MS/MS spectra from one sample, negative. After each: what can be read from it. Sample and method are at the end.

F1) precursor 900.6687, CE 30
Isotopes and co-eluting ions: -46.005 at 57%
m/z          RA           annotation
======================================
190.8512     7
224.2405     7
279.2324     100          C18H31O2-
295.2644     60           C19H35O2-
305.7776     8
323.2933     39
339.3257     35
826.6358     32
827.6292     8
868.5134     11
869.4915     11
ID: PC 18:2_22:0, C48H92NO8P, [M+CH3COO]-; phosphatidylcholine by its class-specific fragments. It comes off at 1033 s.

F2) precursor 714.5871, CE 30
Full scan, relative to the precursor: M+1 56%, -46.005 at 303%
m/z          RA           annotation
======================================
88.0044      12           C2H2NO3-
89.0246      32           C3H5O3-
91.0035      100          C2H3O4-
121.0294     92           C7H5O2-
138.8258     12
172.9366     13
478.2962     12
622.5882     27
696.7582     13
ID: Composition C41H80NO8-; not identified further. This ion alone may not settle the call. (p = 0.91). It comes off at 1033 s.

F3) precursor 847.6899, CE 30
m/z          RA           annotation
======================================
141.0174     14
168.0435     16           C4H11NO4P-
368.6574     6
421.0993     9
773.6522     100          C44H90N2O6P- (loss of C3H6O2)
774.6577     18
ID: [M+CH3COO]- of SM 40:0;O2, C45H93N2O6P. (p = 0.97). It comes off at 1033 s.

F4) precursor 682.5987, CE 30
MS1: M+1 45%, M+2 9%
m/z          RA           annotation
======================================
223.2072     1
254.2493     4
284.2592     2
309.3165     4            C21H41O-
337.3119     2
354.3380     2
355.3212     4
380.3534     7            C24H46NO2-
396.3479     3
398.3632     1
574.5572     5            C38H72NO2-
590.5516     1
604.5674     3
622.5781     100          C39H76NO4- (loss of C2H4O2)
623.5817     15
ID: Composition C41H80NO6-; not identified further. (p = 1.00). It comes off at 1037 s.

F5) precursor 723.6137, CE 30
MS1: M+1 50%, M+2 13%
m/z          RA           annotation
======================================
129.0555     1
533.5323     2
551.5414     7            C36H71O3-
663.5940     23           C42H79O5- (loss of C2H4O2)
664.5954     3
681.6041     100          C42H81O6- (loss of C2H2O)
682.6078     12
723.6147     88           precursor
ID: Composition C44H83O7-; not identified further. (p = 0.99). It comes off at 1037 s.

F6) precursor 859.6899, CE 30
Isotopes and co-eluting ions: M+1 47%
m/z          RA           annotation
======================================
122.9855     1
168.0430     21           C4H11NO4P-
785.6545     100          C45H90N2O6P- (loss of C3H6O2)
786.6577     14
ID: [M+CH3COO]- of SM 41:1;O2, C46H93N2O6P. (p = 0.97). It comes off at 1037 s.

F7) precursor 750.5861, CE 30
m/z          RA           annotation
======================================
83.0506      25           C5H7O-
127.0014     28           C3H4NaO4-
127.0401     100          C6H7O3-
244.7816     20
580.2462     26
ID: Composition C42H81NNaO8-; not identified further. This ion alone may not settle the call. (p = 0.91). It comes off at 1038 s.

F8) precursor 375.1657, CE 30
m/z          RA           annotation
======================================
59.0138      100          C2H3O2-
70.9630      28
113.0606     30           C6H9O2-
ID: Composition C17H27O9-; not identified further. (p = 0.91). It comes off at 1038 s.

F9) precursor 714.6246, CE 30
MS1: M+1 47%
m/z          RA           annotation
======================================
241.2171     3
253.2166     3
270.2436     1
323.3315     3
368.3538     3
369.3374     17           C23H45O3-
370.3412     1
394.3701     2
412.3795     9            C25H50NO3-
424.3794     8            C26H50NO3-
636.5924     2
654.6045     100          C40H80NO5- (loss of C2H4O2)
655.6082     14
ID: Ion C42H84NO7-, likely [M+CH3COO]- of C40H81NO5; structure open. Class: Sphingolipids. (p = 0.99). It comes off at 1038 s.

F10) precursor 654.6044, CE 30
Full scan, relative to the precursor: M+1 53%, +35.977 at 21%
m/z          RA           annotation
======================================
72.0454      1
88.0404      2            C3H6NO2-
100.0402     1
211.2069     1
241.2173     7            C15H29O2-
253.2175     6            C16H29O2-
265.2177     1
266.2484     1            C17H32NO-
270.2440     3            C16H32NO2-
294.2445     1
302.2703     2            C17H36NO3-
323.3322     11           C22H43O-
324.3344     1
351.3255     2
353.3395     1
364.3604     1
368.3534     7            C23H46NO2-
368.4113     1
369.3372     29           C23H45O3-
370.3393     2
376.3603     1
394.3689     3            C25H48NO2-
410.3632     2            C25H48NO3-
412.3798     20           C25H50NO3-
413.3831     1
424.3795     15           C26H50NO3-
425.3843     1
588.5745     1
618.5842     2            C40H76NO3- (loss of 2 H2O)
622.5780     1            C39H76NO4- (loss of CH4O)
624.5935     1
636.5950     3            C40H78NO4- (loss of H2O)
637.6014     1
654.6043     100          precursor
ID: Composition C40H80NO5-; not identified further. Class: Sphingolipids. (p = 1.00) Possibly an in-source product of F9. It comes off at 1039 s.

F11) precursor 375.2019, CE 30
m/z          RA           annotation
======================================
59.0139      100          C2H3O2-
190.9645     15
277.3307     16
346.7781     21
ID: Composition C18H31O8-; not identified further. (p = 0.91). It comes off at 1039 s.

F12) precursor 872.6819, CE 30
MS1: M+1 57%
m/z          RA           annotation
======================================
95.0138      2
101.0243     49           C4H5O3-
113.0243     28           C5H5O3-
119.0349     44           C4H7O4-
131.0346     4
143.0348     7            C6H7O4-
149.0454     4            C5H9O5-
161.0455     7            C6H9O5-
179.0560     14           C6H11O6-
225.2222     4            C15H29O-
254.2492     1
264.2347     1
266.2488     10           C17H32NO-
276.2343     1
294.2440     3
337.3478     8            C23H45O-
365.3434     2
367.3580     2
383.3538     8            C24H47O3-
408.3847     15           C26H50NO2-
409.3866     1
602.5891     1
604.6068     1
614.5873     2
632.5991     95           C41H78NO3-
633.6029     11
650.6099     48           C41H80NO4-
651.6114     6
812.6628     100          C47H90NO9- (loss of C2H4O2)
813.6641     14
ID: Ion C49H94NO11-, likely [M+CH3COO]- of C47H91NO9; structure open. Class: Sphingolipids. (p = 0.99). It comes off at 1041 s.

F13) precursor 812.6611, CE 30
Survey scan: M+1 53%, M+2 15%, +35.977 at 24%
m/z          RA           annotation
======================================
85.0293      4
87.0086      2
88.0401      1
89.0243      65           C3H5O3-
95.0138      2
101.0243     60           C4H5O3-
113.0243     31           C5H5O3-
119.0349     54           C4H7O4-
131.0351     5            C5H7O4-
143.0348     7            C6H7O4-
149.0457     4
161.0457     5            C6H9O5-
179.0562     10           C6H11O6-
223.2062     1
225.2223     7            C15H29O-
254.2484     1
264.2330     2
266.2488     18           C17H32NO-
276.2338     2
294.2431     4            C18H32NO2-
337.3478     15           C23H45O-
365.3429     3
367.3571     3
382.3680     2
383.3531     9            C24H47O3-
408.3846     18           C26H50NO2-
409.3892     1
424.3795     1
602.5893     2
604.6033     2
614.5933     3
632.5989     100          C41H78NO3-
633.6028     9
650.6097     57           C41H80NO4-
651.6124     6
812.6622     48           precursor
ID: [M-H]- of HexCer 41:1;O3, C47H91NO9. (p = 0.98). It comes off at 1042 s.

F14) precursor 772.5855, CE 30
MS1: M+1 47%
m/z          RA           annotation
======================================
140.0116     4
196.0379     3
253.2174     1
267.2328     100          C17H31O2-
268.2368     6
281.2480     5            C18H33O2-
295.2639     5            C19H35O2-
297.2805     2
311.2971     2
325.3112     33           C21H41O2-
325.3612     2
326.3157     2
522.3561     4
772.5891     12           precursor
ID: PE 17:1_21:0, C43H84NO8P, [M-H]-; phosphatidylethanolamine by its class-specific fragments. It comes off at 1046 s.

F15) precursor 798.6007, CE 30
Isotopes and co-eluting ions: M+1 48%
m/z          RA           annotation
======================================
140.0116     4
196.0373     2
279.2329     100          C18H31O2-
280.2362     5
339.3267     35           C22H43O2-
340.3288     2
518.3615     1
536.3724     4            C27H55NO7P-
798.6016     9            precursor
ID: PE 18:2_22:0, C45H86NO8P, [M-H]-; phosphatidylethanolamine by its class-specific fragments. Chain lengths come from the fragments; sn-positions and double-bond positions are open. It comes off at 1048 s.

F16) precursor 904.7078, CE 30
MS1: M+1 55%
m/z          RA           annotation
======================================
101.0244     30           C4H5O3-
113.0242     25           C5H5O3-
119.0349     44           C4H7O4-
131.0349     4            C5H7O4-
143.0352     6            C6H7O4-
149.0467     6
161.0460     6            C6H9O5-
179.0563     14           C6H11O6-
351.3669     4
397.3704     11           C28H47N-•
403.2592     4
452.4115     100          C28H54NO3-
485.9072     4
664.6274     5
667.5627     4
682.6360     16           C42H84NO5-
844.6883     64           C48H94NO10- (loss of C2H4O2)
845.6970     8
ID: Ion C50H98NO12-, likely [M+CH3COO]- of C48H95NO10; structure open. (p = 0.96). It comes off at 1050 s.

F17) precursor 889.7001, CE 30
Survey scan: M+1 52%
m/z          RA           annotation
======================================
122.9852     3
168.0431     44           C4H11NO4P-
281.2486     2
282.2518     1
744.5921     1
815.6641     100          C46H92N2O7P- (loss of C3H6O2)
816.6674     19
ID: [M+CH3COO]- of SM 42:1;O3, C47H95N2O7P. (p = 0.96). It comes off at 1051 s.

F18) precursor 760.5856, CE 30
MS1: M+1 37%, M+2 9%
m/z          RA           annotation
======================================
140.0119     8            C2H7NO4P-
241.2173     100          C15H29O2-
242.2201     5
269.2145     6
269.2484     86           C17H33O2-
283.2620     5
311.2951     32           C20H39O2-
339.3269     36           C22H43O2-
702.4636     7
703.4681     26
ID: Fragments are those of a phosphatidylethanolamine. Mass fits PE 37:0, C42H84NO8P, as [M-H]-. It comes off at 1051 s.

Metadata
Organism or sample type: Caenorhabditis elegans
Instrument: Thermo Orbitrap ID-X Tribrid
Time: day 1 adult
Material: whole worms (day 1 adults)
Method: negative mode lipidomics, C18
Medium: NGM plates with OP50, 51 mM NaCl
Genotype: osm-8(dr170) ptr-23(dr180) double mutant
Sample: sample source: C.Elegans tissue
Project: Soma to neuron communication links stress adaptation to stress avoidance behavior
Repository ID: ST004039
